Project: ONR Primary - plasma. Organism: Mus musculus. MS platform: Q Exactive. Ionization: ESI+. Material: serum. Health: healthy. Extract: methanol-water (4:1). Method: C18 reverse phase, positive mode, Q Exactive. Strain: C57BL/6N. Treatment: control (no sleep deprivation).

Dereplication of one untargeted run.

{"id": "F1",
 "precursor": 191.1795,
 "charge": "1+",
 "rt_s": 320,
 "peaks": {"135.1169": [1000, "C10H15+ loss of C4H8"], "105.9631": 642, "191.1795": [414, "precursor"], "121.1013": [325, "C9H13+ loss of C5H10"], "83.0858": [191, "C6H11+ loss of C8H12"], "107.0856": [168, "C8H11+ loss of C6H12"], "149.1328": [137, "C11H17+ loss of C3H6"], "128.0193": 129, "149.9529": 123, "95.0856": [84, "C7H11+ loss of C7H12"], "69.0704": [76, "C5H9+ loss of C9H14"], "135.0807": 76, "109.1015": [64, "C8H13+ loss of C6H10"], "93.0700": [61, "C7H9+ loss of C7H14"], "167.9634": 59, "136.1205": 52, "119.0853": [47, "C9H11+ loss of C5H12"], "107.0492": 47, "167.9773": 46, "57.0703": [43, "C4H9+ loss of C10H14"], "145.1014": 40, "149.0961": 38}}
Ion formula C14H23+; adduct and structure open. Estimated probability 1.00.

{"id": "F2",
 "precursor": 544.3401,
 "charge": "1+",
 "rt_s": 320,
 "peaks": {"184.0734": [1000, "C5H15NO4P+"], "104.1070": [878, "C5H14NO+"], "86.0965": [197, "C5H12N+"], "544.3397": [114, "precursor"], "124.9998": [77, "C2H6O4P+"], "60.0812": [57, "C3H10N+"]}}
Fragments are those of a lysophosphatidylcholine. Mass fits LPC 20:4, C28H50NO7P, as [M+H]+.

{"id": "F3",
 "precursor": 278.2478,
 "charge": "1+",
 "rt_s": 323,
 "peaks": {"278.2476": [1000, "precursor"], "95.0494": [128, "C6H7O+ loss of C12H25N"], "151.0755": 121, "81.0701": [117, "C6H9+ loss of C12H23NO"], "95.0856": [112, "C7H11+ loss of C11H21NO"], "165.1276": [92, "C11H17O+ loss of C7H15N"], "121.1012": [88, "C9H13+ loss of C9H19NO"], "67.0546": [86, "C5H7+"], "109.1012": [70, "C8H13+ loss of C10H19NO"], "93.0698": [55, "C7H9+ loss of C11H23NO"], "135.1167": [52, "C10H15+ loss of C8H17NO"], "79.0545": [51, "C6H7+ loss of C12H25NO"], "107.0855": [51, "C8H11+ loss of C10H21NO"], "221.1538": 41, "123.1166": [28, "C9H15+ loss of C9H17NO"], "83.0857": [24, "C6H11+ loss of C12H21NO"], "147.1170": [24, "C11H15+ loss of C7H17NO"], "57.0704": [23, "C4H9+"], "71.0495": [22, "C4H7O+"], "81.0338": [22, "C5H5O+ loss of C13H27N"], "55.0547": [19, "C4H7+"], "97.0649": [19, "C6H9O+ loss of C12H23N"]}}
Ion formula C18H32NO+; adduct and structure open. May be an in-source fragment. Estimated probability 0.93.

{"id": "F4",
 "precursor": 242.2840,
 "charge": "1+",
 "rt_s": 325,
 "peaks": {"242.2843": [1000, "precursor"], "57.0706": [285, "C4H9+ loss of C12H27N"], "71.0859": [143, "C5H11+ loss of C11H25N"], "81.0703": 64, "123.1165": 51, "69.0706": [38, "C5H9+ loss of C11H27N"], "130.1589": [33, "C8H20N+ loss of C8H16"], "69.9584": 32}}
Ion formula C16H36N+; adduct and structure open. Class: Organonitrogen compounds. Estimated probability 1.00.

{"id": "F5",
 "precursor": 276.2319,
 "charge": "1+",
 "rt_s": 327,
 "peaks": {"259.2056": [1000, "C18H27O+ loss of NH3"], "276.2317": [960, "precursor"], "135.1168": [956, "C10H15+ loss of C8H15NO"], "121.1013": [675, "C9H13+ loss of C9H17NO"], "93.0700": [663, "C7H9+ loss of C11H21NO"], "161.1328": [663, "C12H17+ loss of C6H13NO"], "147.1169": [646, "C11H15+ loss of C7H15NO"], "107.0854": [643, "C8H11+ loss of C10H19NO"], "149.1326": [589, "C11H17+ loss of C7H13NO"], "175.1482": [558, "C13H19+ loss of C5H11NO"], "241.1952": [536, "C18H25+ loss of H2O + NH3"], "81.0701": [480, "C6H9+ loss of C12H21NO"], "119.0855": [477, "C9H11+ loss of C9H19NO"], "95.0855": [449, "C7H11+ loss of C11H19NO"], "133.1012": [439, "C10H13+ loss of C8H17NO"], "99.9868": 369, "67.0547": [330, "C5H7+"], "79.0546": [308, "C6H7+ loss of C12H23NO"], "159.1168": [289, "C12H15+ loss of C6H15NO"], "145.1012": [280, "C11H13+ loss of C7H17NO"], "105.0698": [250, "C8H9+ loss of C10H21NO"], "109.1011": [223, "C8H13+ loss of C10H17NO"]}}
Ion formula C18H30NO+; adduct and structure open. Estimated probability 0.97.

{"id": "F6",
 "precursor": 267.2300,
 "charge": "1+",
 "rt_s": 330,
 "peaks": {"95.0856": [1000, "C7H11+ loss of C10H20O2"], "81.0700": [508, "C6H9+ loss of C11H22O2"], "109.1010": [507, "C8H13+ loss of C9H18O2"], "83.0858": [342, "C6H11+ loss of C11H20O2"], "93.0699": [271, "C7H9+ loss of C10H22O2"], "67.0546": [271, "C5H7+"], "69.0702": [267, "C5H9+ loss of C12H22O2"], "267.2324": [267, "precursor"], "121.1012": [241, "C9H13+ loss of C8H18O2"], "99.0805": [237, "C6H11O+ loss of C11H20O"], "71.0495": [204, "C4H7O+ loss of C13H24O"], "113.0961": [203, "C7H13O+ loss of C10H18O"], "135.1169": [203, "C10H15+ loss of C7H16O2"], "119.0856": [178, "C9H11+ loss of C8H20O2"], "215.1645": 168, "85.1014": [156, "C6H13+ loss of C11H18O2"], "55.0548": [153, "C4H7+"], "57.0704": [97, "C4H9+"], "107.0853": [96, "C8H11+ loss of C9H20O2"], "97.1011": [94, "C7H13+ loss of C10H18O2"], "71.0859": [86, "C5H11+ loss of C12H20O2"], "149.1327": [81, "C11H17+ loss of C6H14O2"]}}
Ion formula C17H31O2+; adduct and structure open. Estimated probability 1.00.

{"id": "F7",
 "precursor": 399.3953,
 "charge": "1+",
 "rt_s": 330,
 "peaks": {"381.3850": [1000, "C24H49N2O+ loss of H2O"], "100.1121": [728, "C6H14N+"], "399.3947": [374, "precursor"], "117.1387": [151, "C6H17N2+"], "382.3871": 92, "129.0544": 89, "83.0858": [77, "C6H11+"], "287.3551": 72, "152.9105": 71, "270.1260": 66}}
Likely formula C24H50N2O2 ([M+H]+, ion C24H51N2O2+). Class: Fatty Acyls. Estimated probability 0.98.
Chance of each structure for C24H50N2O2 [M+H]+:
- N-(6-aminohexyl)-12-hydroxyoctadecanamide, CCCCCCC(O)CCCCCCCCCCC(=O)NCCCCCCN 30%
- CCCCCCCCCCCCCCCC(O)CC(=O)NCCCCCCN (in silico) 4%
- CCCCCCCCC(O)CCCCCCCCC(=O)NCCCCCCN (in silico) 3%
- none of these 63%

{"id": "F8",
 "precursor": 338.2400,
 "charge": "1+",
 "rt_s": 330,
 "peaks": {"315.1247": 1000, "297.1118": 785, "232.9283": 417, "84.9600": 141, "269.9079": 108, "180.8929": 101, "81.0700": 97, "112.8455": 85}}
Unassigned.
